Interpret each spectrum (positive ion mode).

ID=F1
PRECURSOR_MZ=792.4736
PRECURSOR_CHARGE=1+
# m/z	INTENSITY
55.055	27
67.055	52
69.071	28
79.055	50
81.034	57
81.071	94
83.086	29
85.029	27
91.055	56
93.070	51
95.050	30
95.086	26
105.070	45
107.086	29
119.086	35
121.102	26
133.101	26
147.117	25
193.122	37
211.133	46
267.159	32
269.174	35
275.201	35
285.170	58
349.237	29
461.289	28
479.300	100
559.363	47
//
Likely formula C39H66O15 ([M+NH4]+, ion C39H70NO15+). Energy setting: 27.5.
Peak assignments: 55.055 = C4H7+ | 67.055 = C5H7+ | 69.071 = C5H9+ | 79.055 = C6H7+ | 81.034 = C5H5O+ | 81.071 = C6H9+ | 83.086 = C6H11+ | 85.029 = C4H5O2+ | 91.055 = C7H7+ | 93.070 = C7H9+ | 95.050 = C6H7O+ | 95.086 = C7H11+ | 105.070 = C8H9+ | 107.086 = C8H11+ | 119.086 = C9H11+ | 121.102 = C9H13+ | 133.101 = C10H13+ | 147.117 = C11H15+ | 193.122 = C12H17O2+ | 211.133 = C12H19O3+ | 267.159 = C15H23O4+ | 269.174 = C15H25O4+ | 275.201 = C18H27O2+ | 285.170 = C15H25O5+ | 349.237 = C21H33O4+ | 479.300 = C27H43O7+

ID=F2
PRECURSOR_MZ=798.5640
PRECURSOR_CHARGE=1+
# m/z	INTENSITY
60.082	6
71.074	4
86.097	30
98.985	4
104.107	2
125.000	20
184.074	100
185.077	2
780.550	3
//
[M+H]+ of PC 36:4;O, C44H80NO9P. Energy setting: 27.5.
Peak assignments: 60.082 = C3H10N+ | 86.097 = C5H12N+ | 125.000 = C2H6O4P+ | 184.074 = C5H15NO4P+

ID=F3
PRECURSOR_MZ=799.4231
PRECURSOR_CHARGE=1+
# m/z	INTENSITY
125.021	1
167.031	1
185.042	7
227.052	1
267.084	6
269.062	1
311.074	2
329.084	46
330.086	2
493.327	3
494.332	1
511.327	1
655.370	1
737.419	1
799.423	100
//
Likely formula C42H64O13 ([M+Na]+, ion C42H64NaO13+). Energy setting: 27.5.
Peak assignments: 185.042 = C6H10NaO5+ | 267.084 = C11H16NaO6+ | 311.074 = C12H16NaO8+ | 329.084 = C12H18NaO9+ | 799.423 = C42H64NaO13+ precursor

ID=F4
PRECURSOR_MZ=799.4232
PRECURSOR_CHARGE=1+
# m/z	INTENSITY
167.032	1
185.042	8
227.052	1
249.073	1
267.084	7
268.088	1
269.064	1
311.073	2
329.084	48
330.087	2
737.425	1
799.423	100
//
Likely formula C42H64O13 ([M+Na]+, ion C42H64NaO13+). Energy setting: 27.5.
Peak assignments: 185.042 = C6H10NaO5+ | 267.084 = C11H16NaO6+ | 329.084 = C12H18NaO9+ | 799.423 = C42H64NaO13+ precursor

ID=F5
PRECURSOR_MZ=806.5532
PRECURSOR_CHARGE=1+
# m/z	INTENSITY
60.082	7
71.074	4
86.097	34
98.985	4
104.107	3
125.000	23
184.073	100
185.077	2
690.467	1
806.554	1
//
Ion formula C42H81NO11P+; adduct and structure open. Likely class: Glycerophospholipids. Energy setting: 27.5.
Peak assignments: 60.082 = C3H10N+ | 86.097 = C5H12N+ | 98.985 = H4O4P+ | 125.000 = C2H6O4P+ | 184.073 = C5H15NO4P+ | 806.554 = C42H81NO11P+ precursor

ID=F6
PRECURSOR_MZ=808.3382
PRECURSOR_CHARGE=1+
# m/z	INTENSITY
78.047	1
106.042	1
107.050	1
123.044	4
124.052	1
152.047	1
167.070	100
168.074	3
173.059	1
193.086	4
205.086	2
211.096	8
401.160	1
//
Likely formula C39H50O17 ([M+NH4]+, ion C39H54NO17+). Likely class: Lignan glycosides. Energy setting: 27.5.
Peak assignments: 167.070 = C9H11O3+ | 193.086 = C11H13O3+ | 211.096 = C11H15O4+

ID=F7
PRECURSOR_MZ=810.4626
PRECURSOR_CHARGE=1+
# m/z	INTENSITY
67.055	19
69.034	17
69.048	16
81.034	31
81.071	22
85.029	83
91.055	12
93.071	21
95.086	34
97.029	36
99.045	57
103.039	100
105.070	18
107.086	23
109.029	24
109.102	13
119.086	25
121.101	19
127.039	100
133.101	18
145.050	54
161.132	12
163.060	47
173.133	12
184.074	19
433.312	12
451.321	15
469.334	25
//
Likely formula C42H64O14 ([M+NH4]+, ion C42H68NO14+). Energy setting: 27.5.
Peak assignments: 67.055 = C5H7+ | 69.034 = C4H5O+ | 81.034 = C5H5O+ | 81.071 = C6H9+ | 85.029 = C4H5O2+ | 91.055 = C7H7+ | 93.071 = C7H9+ | 95.086 = C7H11+ | 97.029 = C5H5O2+ | 99.045 = C5H7O2+ | 103.039 = C4H7O3+ | 105.070 = C8H9+ | 107.086 = C8H11+ | 109.029 = C6H5O2+ | 109.102 = C8H13+ | 119.086 = C9H11+ | 121.101 = C9H13+ | 127.039 = C6H7O3+ | 133.101 = C10H13+ | 145.050 = C6H9O4+ | 161.132 = C12H17+ | 163.060 = C6H11O5+ | 173.133 = C13H17+ | 184.074 = C9H12O4+• | 433.312 = C30H41O2+ | 451.321 = C30H43O3+ | 469.334 = C30H45O4+

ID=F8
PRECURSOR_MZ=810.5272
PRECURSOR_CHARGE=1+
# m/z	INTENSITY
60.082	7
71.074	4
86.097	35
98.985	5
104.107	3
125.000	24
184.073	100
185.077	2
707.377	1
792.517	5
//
Ion formula C44H77NO10P+; adduct and structure open. Likely class: Glycerophospholipids. Energy setting: 27.5.
Structure candidates, most likely first: 0.09 CCCCCC=CCC1C=CC(=O)C1=CC1OC1CCCC(=O)OC(COC(=O)CCCCCCCCCCCCCCC)COP(=O)(O)OCC[N+](C)(C)C as [M]+ | 0.05 CCC=CCC=CC=CC(O)CCCCCCCC(=O)OCC(COP(=O)(O)OCC[N+](C)(C)C)OC(=O)CCCCCCCCc1oc(CCC)c(C)c1C as [M+H]+ | 0.04 CCC=CCC=CC=CC(O)CCCCCCCC(=O)OC(COC(=O)CCCCCCCCc1oc(CCC)c(C)c1C)COP(=O)(O)OCC[N+](C)(C)C as [M+H]+ | 0.03 CCC=CCC(O)C=CC=CCCCCCCCC(=O)OCC(COP(=O)(O)OCC[N+](C)(C)C)OC(=O)CCCCCCCCc1oc(CCC)c(C)c1C as [M+H]+ | 0.79 none of these
Peak assignments: 60.082 = C3H10N+ | 86.097 = C5H12N+ | 98.985 = H4O4P+ | 125.000 = C2H6O4P+ | 184.073 = C5H15NO4P+ | 792.517 = C44H75NO9P+ loss of H2O

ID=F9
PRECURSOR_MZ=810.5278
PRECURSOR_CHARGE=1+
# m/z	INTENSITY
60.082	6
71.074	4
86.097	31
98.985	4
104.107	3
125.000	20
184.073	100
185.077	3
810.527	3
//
Ion formula C44H77NO10P+; adduct and structure open. Likely class: Glycerophospholipids. Energy setting: 27.5.
Structure candidates, most likely first: 0.09 CCCCCC=CCC1C=CC(=O)C1=CC1OC1CCCC(=O)OC(COC(=O)CCCCCCCCCCCCCCC)COP(=O)(O)OCC[N+](C)(C)C as [M]+ | 0.05 CCC=CCC=CC=CC(O)CCCCCCCC(=O)OCC(COP(=O)(O)OCC[N+](C)(C)C)OC(=O)CCCCCCCCc1oc(CCC)c(C)c1C as [M+H]+ | 0.04 CCC=CCC=CC=CC(O)CCCCCCCC(=O)OC(COC(=O)CCCCCCCCc1oc(CCC)c(C)c1C)COP(=O)(O)OCC[N+](C)(C)C as [M+H]+ | 0.03 CCC=CCC(O)C=CC=CCCCCCCCC(=O)OCC(COP(=O)(O)OCC[N+](C)(C)C)OC(=O)CCCCCCCCc1oc(CCC)c(C)c1C as [M+H]+ | 0.79 none of these
Peak assignments: 60.082 = C3H10N+ | 86.097 = C5H12N+ | 125.000 = C2H6O4P+ | 184.073 = C5H15NO4P+ | 810.527 = C44H77NO10P+ precursor

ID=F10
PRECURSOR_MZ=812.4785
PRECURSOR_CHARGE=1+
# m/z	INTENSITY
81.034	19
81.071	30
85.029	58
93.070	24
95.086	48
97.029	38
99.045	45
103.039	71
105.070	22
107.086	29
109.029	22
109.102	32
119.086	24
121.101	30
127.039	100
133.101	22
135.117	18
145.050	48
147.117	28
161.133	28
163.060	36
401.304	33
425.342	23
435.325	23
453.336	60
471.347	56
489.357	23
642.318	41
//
Likely formula C42H66O14 ([M+NH4]+, ion C42H70NO14+). Energy setting: 27.5.
Peak assignments: 81.034 = C5H5O+ | 81.071 = C6H9+ | 85.029 = C4H5O2+ | 93.070 = C7H9+ | 95.086 = C7H11+ | 97.029 = C5H5O2+ | 99.045 = C5H7O2+ | 103.039 = C4H7O3+ | 105.070 = C8H9+ | 107.086 = C8H11+ | 109.029 = C6H5O2+ | 109.102 = C8H13+ | 119.086 = C9H11+ | 121.101 = C9H13+ | 127.039 = C6H7O3+ | 133.101 = C10H13+ | 135.117 = C10H15+ | 145.050 = C6H9O4+ | 147.117 = C11H15+ | 161.133 = C12H17+ | 163.060 = C6H11O5+ | 425.342 = C29H45O2+ | 435.325 = C30H43O2+ | 453.336 = C30H45O3+ | 471.347 = C30H47O4+ | 489.357 = C30H49O5+

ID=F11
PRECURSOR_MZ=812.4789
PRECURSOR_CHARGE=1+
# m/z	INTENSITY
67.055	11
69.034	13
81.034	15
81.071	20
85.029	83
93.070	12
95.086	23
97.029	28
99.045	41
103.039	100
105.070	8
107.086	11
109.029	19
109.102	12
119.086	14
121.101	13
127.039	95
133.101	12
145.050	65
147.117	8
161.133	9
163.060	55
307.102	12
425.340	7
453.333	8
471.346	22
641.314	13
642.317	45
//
Likely formula C42H66O14 ([M+NH4]+, ion C42H70NO14+). Energy setting: 27.5.
Peak assignments: 67.055 = C5H7+ | 69.034 = C4H5O+ | 81.034 = C5H5O+ | 81.071 = C6H9+ | 85.029 = C4H5O2+ | 93.070 = C7H9+ | 95.086 = C7H11+ | 97.029 = C5H5O2+ | 99.045 = C5H7O2+ | 103.039 = C4H7O3+ | 105.070 = C8H9+ | 107.086 = C8H11+ | 109.029 = C6H5O2+ | 109.102 = C8H13+ | 119.086 = C9H11+ | 121.101 = C9H13+ | 127.039 = C6H7O3+ | 133.101 = C10H13+ | 145.050 = C6H9O4+ | 147.117 = C11H15+ | 161.133 = C12H17+ | 163.060 = C6H11O5+ | 471.346 = C30H47O4+

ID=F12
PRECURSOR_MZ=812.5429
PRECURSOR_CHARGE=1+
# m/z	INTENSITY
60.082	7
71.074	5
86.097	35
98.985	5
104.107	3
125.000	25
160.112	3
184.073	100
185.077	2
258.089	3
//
Ion formula C44H79NO10P+; adduct and structure open. Likely class: Glycerophospholipids. Energy setting: 27.5.
Peak assignments: 60.082 = C3H10N+ | 86.097 = C5H12N+ | 98.985 = H4O4P+ | 125.000 = C2H6O4P+ | 184.073 = C5H15NO4P+

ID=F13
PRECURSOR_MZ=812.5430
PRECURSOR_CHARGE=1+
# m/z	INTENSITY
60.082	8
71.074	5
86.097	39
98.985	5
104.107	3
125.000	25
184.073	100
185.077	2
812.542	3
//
Ion formula C44H79NO10P+; adduct and structure open. Likely class: Glycerophospholipids. Energy setting: 27.5.
Peak assignments: 60.082 = C3H10N+ | 86.097 = C5H12N+ | 98.985 = H4O4P+ | 125.000 = C2H6O4P+ | 184.073 = C5H15NO4P+ | 812.542 = C44H79NO10P+ precursor

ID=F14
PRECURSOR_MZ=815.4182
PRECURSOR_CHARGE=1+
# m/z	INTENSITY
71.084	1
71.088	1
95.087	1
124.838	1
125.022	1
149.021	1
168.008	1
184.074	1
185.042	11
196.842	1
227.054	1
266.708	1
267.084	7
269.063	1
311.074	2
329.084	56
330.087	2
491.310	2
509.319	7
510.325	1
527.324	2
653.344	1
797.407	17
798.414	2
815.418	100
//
Likely formula C42H64O14 ([M+Na]+, ion C42H64NaO14+). Energy setting: 27.5.
Peak assignments: 185.042 = C6H10NaO5+ | 267.084 = C11H16NaO6+ | 329.084 = C12H18NaO9+ | 797.407 = C42H62NaO13+ loss of H2O | 815.418 = C42H64NaO14+ precursor

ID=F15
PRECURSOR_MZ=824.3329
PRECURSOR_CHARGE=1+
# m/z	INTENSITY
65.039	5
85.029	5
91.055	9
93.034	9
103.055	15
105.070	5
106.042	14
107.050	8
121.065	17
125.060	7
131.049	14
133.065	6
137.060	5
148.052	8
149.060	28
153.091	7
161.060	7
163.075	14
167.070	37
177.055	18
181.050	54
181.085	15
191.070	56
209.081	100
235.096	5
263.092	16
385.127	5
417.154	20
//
Likely formula C39H50O18 ([M+NH4]+, ion C39H54NO18+). Likely class: Lignan glycosides. Energy setting: 27.5.
Peak assignments: 65.039 = C5H5+ | 85.029 = C4H5O2+ | 91.055 = C7H7+ | 93.034 = C6H5O+ | 103.055 = C8H7+ | 105.070 = C8H9+ | 106.042 = C7H6O+• | 107.050 = C7H7O+ | 121.065 = C8H9O+ | 125.060 = C7H9O2+ | 131.049 = C9H7O+ | 133.065 = C9H9O+ | 137.060 = C8H9O2+ | 149.060 = C9H9O2+ | 153.091 = C9H13O2+ | 161.060 = C10H9O2+ | 163.075 = C10H11O2+ | 167.070 = C9H11O3+ | 177.055 = C10H9O3+ | 181.050 = C9H9O4+ | 181.085 = C10H13O3+ | 191.070 = C11H11O3+ | 209.081 = C11H13O4+ | 235.096 = C13H15O4+ | 263.092 = C14H15O5+ | 417.154 = C22H25O8+

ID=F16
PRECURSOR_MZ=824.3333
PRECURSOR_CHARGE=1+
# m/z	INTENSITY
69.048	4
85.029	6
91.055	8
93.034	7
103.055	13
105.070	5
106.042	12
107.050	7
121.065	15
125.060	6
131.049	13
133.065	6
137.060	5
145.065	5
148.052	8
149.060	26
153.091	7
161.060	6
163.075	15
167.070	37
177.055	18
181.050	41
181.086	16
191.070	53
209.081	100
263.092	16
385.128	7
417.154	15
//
Likely formula C39H50O18 ([M+NH4]+, ion C39H54NO18+). Likely class: Lignan glycosides. Energy setting: 27.5.
Peak assignments: 85.029 = C4H5O2+ | 91.055 = C7H7+ | 93.034 = C6H5O+ | 103.055 = C8H7+ | 105.070 = C8H9+ | 106.042 = C7H6O+• | 107.050 = C7H7O+ | 121.065 = C8H9O+ | 125.060 = C7H9O2+ | 131.049 = C9H7O+ | 133.065 = C9H9O+ | 137.060 = C8H9O2+ | 145.065 = C10H9O+ | 149.060 = C9H9O2+ | 153.091 = C9H13O2+ | 161.060 = C10H9O2+ | 163.075 = C10H11O2+ | 167.070 = C9H11O3+ | 177.055 = C10H9O3+ | 181.050 = C9H9O4+ | 181.086 = C10H13O3+ | 191.070 = C11H11O3+ | 209.081 = C11H13O4+ | 263.092 = C14H15O5+ | 385.128 = C21H21O7+ | 417.154 = C22H25O8+

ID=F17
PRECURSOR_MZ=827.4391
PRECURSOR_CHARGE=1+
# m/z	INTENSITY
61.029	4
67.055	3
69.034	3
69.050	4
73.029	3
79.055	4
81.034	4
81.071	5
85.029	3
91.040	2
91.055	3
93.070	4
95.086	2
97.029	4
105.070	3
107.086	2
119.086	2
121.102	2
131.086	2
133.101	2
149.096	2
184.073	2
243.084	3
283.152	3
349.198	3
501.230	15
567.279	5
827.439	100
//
Likely formula C40H68O16 ([M+Na]+, ion C40H68NaO16+). Energy setting: 27.5.
Peak assignments: 61.029 = C2H5O2+ | 67.055 = C5H7+ | 69.034 = C4H5O+ | 73.029 = C3H5O2+ | 79.055 = C6H7+ | 81.034 = C5H5O+ | 81.071 = C6H9+ | 85.029 = C4H5O2+ | 91.040 = C3H7O3+ | 91.055 = C7H7+ | 93.070 = C7H9+ | 95.086 = C7H11+ | 97.029 = C5H5O2+ | 105.070 = C8H9+ | 107.086 = C8H11+ | 119.086 = C9H11+ | 121.102 = C9H13+ | 131.086 = C10H11+ | 133.101 = C10H13+ | 149.096 = C10H13O+ | 184.073 = C9H12O4+• | 243.084 = C9H16NaO6+ | 283.152 = C13H24NaO5+ | 349.198 = C18H30NaO5+ | 501.230 = C22H38NaO11+ | 567.279 = C27H44NaO11+ | 827.439 = C40H68NaO16+ precursor

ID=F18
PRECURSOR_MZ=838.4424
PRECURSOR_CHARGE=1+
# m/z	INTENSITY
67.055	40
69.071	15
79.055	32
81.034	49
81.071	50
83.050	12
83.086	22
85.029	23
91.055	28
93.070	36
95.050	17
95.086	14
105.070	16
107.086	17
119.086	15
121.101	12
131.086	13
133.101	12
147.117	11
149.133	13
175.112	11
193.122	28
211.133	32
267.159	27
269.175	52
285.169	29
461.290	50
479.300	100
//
Likely formula C39H64O18 ([M+NH4]+, ion C39H68NO18+). Energy setting: 27.5.
Peak assignments: 67.055 = C5H7+ | 69.071 = C5H9+ | 79.055 = C6H7+ | 81.034 = C5H5O+ | 81.071 = C6H9+ | 83.050 = C5H7O+ | 83.086 = C6H11+ | 85.029 = C4H5O2+ | 91.055 = C7H7+ | 93.070 = C7H9+ | 95.050 = C6H7O+ | 95.086 = C7H11+ | 105.070 = C8H9+ | 107.086 = C8H11+ | 119.086 = C9H11+ | 121.101 = C9H13+ | 131.086 = C10H11+ | 133.101 = C10H13+ | 147.117 = C11H15+ | 149.133 = C11H17+ | 175.112 = C12H15O+ | 193.122 = C12H17O2+ | 211.133 = C12H19O3+ | 267.159 = C15H23O4+ | 269.175 = C15H25O4+ | 285.169 = C15H25O5+ | 461.290 = C27H41O6+ | 479.300 = C27H43O7+

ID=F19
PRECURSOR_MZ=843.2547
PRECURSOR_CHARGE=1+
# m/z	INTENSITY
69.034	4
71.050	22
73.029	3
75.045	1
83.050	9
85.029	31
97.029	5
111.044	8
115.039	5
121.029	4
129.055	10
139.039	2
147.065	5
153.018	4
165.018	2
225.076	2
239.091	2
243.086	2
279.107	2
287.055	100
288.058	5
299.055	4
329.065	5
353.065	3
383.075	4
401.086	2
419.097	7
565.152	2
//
Ion formula C37H47O22+; adduct and structure open. Likely class: Flavonoids. Energy setting: 27.5.
Peak assignments: 69.034 = C4H5O+ | 71.050 = C4H7O+ | 83.050 = C5H7O+ | 85.029 = C4H5O2+ | 97.029 = C5H5O2+ | 111.044 = C6H7O2+ | 115.039 = C5H7O3+ | 129.055 = C6H9O3+ | 147.065 = C6H11O4+ | 287.055 = C15H11O6+ | 299.055 = C16H11O6+ | 329.065 = C17H13O7+ | 419.097 = C20H19O10+

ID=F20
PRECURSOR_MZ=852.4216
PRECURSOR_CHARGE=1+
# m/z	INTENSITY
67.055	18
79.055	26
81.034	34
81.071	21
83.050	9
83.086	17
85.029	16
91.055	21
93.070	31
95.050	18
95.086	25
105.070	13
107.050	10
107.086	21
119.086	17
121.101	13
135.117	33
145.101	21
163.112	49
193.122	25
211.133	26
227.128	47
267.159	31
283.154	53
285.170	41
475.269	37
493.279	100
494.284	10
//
Likely formula C39H62O19 ([M+NH4]+, ion C39H66NO19+). Energy setting: 27.5.
Peak assignments: 67.055 = C5H7+ | 79.055 = C6H7+ | 81.034 = C5H5O+ | 81.071 = C6H9+ | 83.050 = C5H7O+ | 83.086 = C6H11+ | 85.029 = C4H5O2+ | 91.055 = C7H7+ | 93.070 = C7H9+ | 95.050 = C6H7O+ | 95.086 = C7H11+ | 105.070 = C8H9+ | 107.050 = C7H7O+ | 107.086 = C8H11+ | 119.086 = C9H11+ | 121.101 = C9H13+ | 135.117 = C10H15+ | 145.101 = C11H13+ | 163.112 = C11H15O+ | 193.122 = C12H17O2+ | 211.133 = C12H19O3+ | 227.128 = C12H19O4+ | 267.159 = C15H23O4+ | 283.154 = C15H23O5+ | 285.170 = C15H25O5+ | 475.269 = C27H39O7+ | 493.279 = C27H41O8+

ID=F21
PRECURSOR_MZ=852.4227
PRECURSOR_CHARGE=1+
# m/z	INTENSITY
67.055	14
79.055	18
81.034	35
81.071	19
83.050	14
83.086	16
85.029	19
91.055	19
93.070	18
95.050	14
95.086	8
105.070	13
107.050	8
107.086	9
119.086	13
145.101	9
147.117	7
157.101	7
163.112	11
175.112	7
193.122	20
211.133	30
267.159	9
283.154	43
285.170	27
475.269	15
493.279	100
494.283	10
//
Likely formula C39H62O19 ([M+NH4]+, ion C39H66NO19+). Energy setting: 27.5.
Peak assignments: 67.055 = C5H7+ | 79.055 = C6H7+ | 81.034 = C5H5O+ | 81.071 = C6H9+ | 83.050 = C5H7O+ | 83.086 = C6H11+ | 85.029 = C4H5O2+ | 91.055 = C7H7+ | 93.070 = C7H9+ | 95.050 = C6H7O+ | 95.086 = C7H11+ | 105.070 = C8H9+ | 107.050 = C7H7O+ | 107.086 = C8H11+ | 119.086 = C9H11+ | 145.101 = C11H13+ | 147.117 = C11H15+ | 157.101 = C12H13+ | 163.112 = C11H15O+ | 175.112 = C12H15O+ | 193.122 = C12H17O2+ | 211.133 = C12H19O3+ | 267.159 = C15H23O4+ | 283.154 = C15H23O5+ | 285.170 = C15H25O5+ | 475.269 = C27H39O7+ | 493.279 = C27H41O8+

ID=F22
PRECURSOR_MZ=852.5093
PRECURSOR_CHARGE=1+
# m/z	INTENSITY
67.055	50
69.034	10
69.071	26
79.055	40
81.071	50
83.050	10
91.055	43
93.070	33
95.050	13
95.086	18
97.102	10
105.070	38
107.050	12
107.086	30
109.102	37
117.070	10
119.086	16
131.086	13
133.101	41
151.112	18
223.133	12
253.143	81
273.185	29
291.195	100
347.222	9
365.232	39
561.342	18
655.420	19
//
Likely formula C45H70O14 ([M+NH4]+, ion C45H74NO14+). Energy setting: 27.5.
Peak assignments: 67.055 = C5H7+ | 69.034 = C4H5O+ | 69.071 = C5H9+ | 79.055 = C6H7+ | 81.071 = C6H9+ | 83.050 = C5H7O+ | 91.055 = C7H7+ | 93.070 = C7H9+ | 95.050 = C6H7O+ | 95.086 = C7H11+ | 97.102 = C7H13+ | 105.070 = C8H9+ | 107.050 = C7H7O+ | 107.086 = C8H11+ | 109.102 = C8H13+ | 117.070 = C9H9+ | 119.086 = C9H11+ | 131.086 = C10H11+ | 133.101 = C10H13+ | 151.112 = C10H15O+ | 223.133 = C13H19O3+ | 253.143 = C14H21O4+ | 273.185 = C18H25O2+ | 291.195 = C18H27O3+ | 347.222 = C21H31O4+ | 365.232 = C21H33O5+ | 561.342 = C32H49O8+ | 655.420 = C39H59O8+

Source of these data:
Species named by the depositors: Schisandra chinensis
Instrument: Q Exactive
Project: Reference metabolome of Schisandra chinensis, several tissues, redundant spectra removed
